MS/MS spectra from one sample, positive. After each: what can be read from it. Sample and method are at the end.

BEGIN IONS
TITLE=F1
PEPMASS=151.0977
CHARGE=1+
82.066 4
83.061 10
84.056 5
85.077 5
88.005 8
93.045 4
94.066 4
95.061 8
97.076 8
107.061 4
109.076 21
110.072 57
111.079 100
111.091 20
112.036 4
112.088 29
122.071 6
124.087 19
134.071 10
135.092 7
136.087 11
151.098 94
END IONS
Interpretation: The ion is C7H11N4+. Eluted at 7.2 min.

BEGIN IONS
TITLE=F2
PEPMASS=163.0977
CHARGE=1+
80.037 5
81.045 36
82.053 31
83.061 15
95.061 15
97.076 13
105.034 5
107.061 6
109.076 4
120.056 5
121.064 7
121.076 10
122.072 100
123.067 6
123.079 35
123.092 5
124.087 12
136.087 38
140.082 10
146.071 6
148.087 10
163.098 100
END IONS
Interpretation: The ion is C8H11N4+. Eluted at 7.1 min.

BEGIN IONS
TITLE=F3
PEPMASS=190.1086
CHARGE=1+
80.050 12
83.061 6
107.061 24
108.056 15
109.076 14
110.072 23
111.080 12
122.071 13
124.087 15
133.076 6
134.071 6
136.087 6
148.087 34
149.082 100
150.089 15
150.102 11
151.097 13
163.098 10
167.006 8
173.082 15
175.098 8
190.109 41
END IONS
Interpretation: The ion is C9H12N5+. Eluted at 7.2 min.

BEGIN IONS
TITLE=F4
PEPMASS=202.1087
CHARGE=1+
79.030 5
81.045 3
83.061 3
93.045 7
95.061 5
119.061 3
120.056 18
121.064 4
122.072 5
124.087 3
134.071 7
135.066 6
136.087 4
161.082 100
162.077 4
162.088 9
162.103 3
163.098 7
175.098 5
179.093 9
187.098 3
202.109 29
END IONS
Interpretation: The ion is C10H12N5+. Eluted at 7.1 min.

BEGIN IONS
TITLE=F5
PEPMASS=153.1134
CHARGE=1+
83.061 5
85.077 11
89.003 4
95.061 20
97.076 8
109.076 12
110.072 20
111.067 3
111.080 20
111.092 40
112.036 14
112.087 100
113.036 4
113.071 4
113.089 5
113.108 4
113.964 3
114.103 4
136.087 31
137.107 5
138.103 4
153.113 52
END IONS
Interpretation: Tentative composition C7H13N4+. Eluted at 7.2 min.

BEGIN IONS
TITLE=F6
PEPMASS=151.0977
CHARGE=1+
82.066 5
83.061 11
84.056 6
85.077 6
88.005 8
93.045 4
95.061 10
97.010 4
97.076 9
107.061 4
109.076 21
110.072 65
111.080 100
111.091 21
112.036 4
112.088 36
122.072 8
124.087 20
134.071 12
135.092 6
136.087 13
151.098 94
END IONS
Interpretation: The ion is C7H11N4+. Eluted at 7.1 min.

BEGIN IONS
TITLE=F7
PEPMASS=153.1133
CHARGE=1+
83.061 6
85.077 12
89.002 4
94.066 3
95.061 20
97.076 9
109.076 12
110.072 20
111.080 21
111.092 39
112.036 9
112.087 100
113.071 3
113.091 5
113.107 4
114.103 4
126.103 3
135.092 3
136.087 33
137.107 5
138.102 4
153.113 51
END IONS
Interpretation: The ion is C7H13N4+. Eluted at 7.0 min.

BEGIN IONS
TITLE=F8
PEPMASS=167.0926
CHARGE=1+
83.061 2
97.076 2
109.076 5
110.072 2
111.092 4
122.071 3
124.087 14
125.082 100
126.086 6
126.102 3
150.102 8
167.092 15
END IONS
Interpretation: Likely formula C7H10N4O ([M+H]+, ion C7H11N4O+). Eluted at 7.1 min.
Ranked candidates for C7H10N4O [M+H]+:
CC(=O)Nc1nc(C)nc(C)n1 (in silico) 0.06
CC(=O)Nc1nnc(C)c(C)n1 (in silico) 0.05
N-[6-(methylamino)pyrimidin-4-yl]acetamide, CNc1cc(NC(C)=O)ncn1 0.04
other 0.85

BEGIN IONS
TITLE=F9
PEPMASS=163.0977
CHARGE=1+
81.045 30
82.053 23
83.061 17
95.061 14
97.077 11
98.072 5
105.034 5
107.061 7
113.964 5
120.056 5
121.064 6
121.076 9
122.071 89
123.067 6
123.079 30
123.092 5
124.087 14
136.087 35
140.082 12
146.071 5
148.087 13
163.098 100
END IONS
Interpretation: The ion is C8H11N4+. Eluted at 7.2 min.

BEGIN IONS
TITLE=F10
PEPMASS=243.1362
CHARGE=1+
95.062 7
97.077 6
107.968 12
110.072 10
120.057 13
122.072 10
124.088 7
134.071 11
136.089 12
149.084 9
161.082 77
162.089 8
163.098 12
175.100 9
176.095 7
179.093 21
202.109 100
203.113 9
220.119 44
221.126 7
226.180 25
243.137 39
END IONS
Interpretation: The ion is C12H15N6+. This ion alone may not settle the call. Eluted at 7.0 min.

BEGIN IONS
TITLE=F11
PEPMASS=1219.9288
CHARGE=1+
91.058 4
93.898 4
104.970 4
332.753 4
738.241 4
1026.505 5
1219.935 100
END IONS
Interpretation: Unassigned. Eluted at 7.1 min.

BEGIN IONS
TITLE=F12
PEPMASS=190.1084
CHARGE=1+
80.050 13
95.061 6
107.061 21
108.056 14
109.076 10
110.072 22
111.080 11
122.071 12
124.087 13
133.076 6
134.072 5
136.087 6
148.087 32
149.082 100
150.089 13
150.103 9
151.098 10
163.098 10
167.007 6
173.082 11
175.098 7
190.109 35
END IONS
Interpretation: The ion is C9H12N5+. Eluted at 7.1 min.

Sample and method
Listed for the study as a whole: Homo sapiens, environmental samples
Mass spectrometer: Orbitrap (Q-Exactive)
Preparation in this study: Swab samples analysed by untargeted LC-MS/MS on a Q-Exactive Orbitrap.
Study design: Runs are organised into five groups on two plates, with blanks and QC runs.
Material: swab
